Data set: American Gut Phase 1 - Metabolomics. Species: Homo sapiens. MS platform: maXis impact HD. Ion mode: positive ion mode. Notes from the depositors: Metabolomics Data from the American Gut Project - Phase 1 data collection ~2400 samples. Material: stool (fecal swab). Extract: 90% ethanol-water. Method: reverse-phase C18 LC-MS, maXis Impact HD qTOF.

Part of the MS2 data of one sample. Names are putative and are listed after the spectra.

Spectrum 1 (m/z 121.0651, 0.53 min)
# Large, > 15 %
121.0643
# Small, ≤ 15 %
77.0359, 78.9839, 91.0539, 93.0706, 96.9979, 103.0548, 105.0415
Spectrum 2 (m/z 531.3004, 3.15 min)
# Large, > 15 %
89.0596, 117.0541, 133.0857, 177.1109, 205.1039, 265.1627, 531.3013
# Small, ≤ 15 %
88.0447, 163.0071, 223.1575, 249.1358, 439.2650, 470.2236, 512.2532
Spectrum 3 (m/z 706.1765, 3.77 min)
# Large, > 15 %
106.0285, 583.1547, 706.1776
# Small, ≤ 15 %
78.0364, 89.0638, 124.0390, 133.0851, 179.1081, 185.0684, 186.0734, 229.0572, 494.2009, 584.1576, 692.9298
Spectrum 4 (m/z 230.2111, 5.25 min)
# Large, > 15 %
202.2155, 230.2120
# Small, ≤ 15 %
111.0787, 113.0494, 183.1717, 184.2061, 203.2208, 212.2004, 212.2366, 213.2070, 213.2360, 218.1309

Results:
1 (121.0651): Ion formula C8H9O+; adduct and structure open.
Peak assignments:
- 121.0643 = C8H9O+ precursor
- 103.0548 = C8H7+
- 93.0706 = C7H9+
- 91.0539 = C7H7+
2 (531.3004): Ion formula C23H47O13+; adduct and structure open.
Peak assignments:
- 531.3013 = C23H47O13+ precursor
- 265.1627 = C12H25O6+
- 177.1109 = C8H17O4+
- 117.0541 = C5H9O3+
- 89.0596 = C4H9O2+
Chance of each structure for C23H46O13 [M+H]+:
- O=C(O)CCOCCOCCOCCOCCOCCOCCOCCOCCOCCOCCO 37%
- COC(=O)COCCOCCOCCOCCOCCOCCOCCOCCOCCOCCO 12%
- CC(OCCOCCOCCOCCOCCOCCOCCOCCOCCOCCO)C(=O)O 9%
- something else 42%
3 (706.1765): Level 4: C30H35F3NO13S+.
Peak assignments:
- 706.1776 = C30H35F3NO13S+ precursor
- 179.1081 = C8H16FO3+
- 124.0390 = C6H6NO2+
- 106.0285 = C6H4NO+
- 78.0364 = C2H8NS+
4 (230.2111): Ion C13H28NO2+, likely [M+H]+ of C13H27NO2; structure open.
Peak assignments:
- 230.2120 = C13H28NO2+ precursor
- 212.2004 = C13H26NO+
- 202.2155 = C12H28NO+
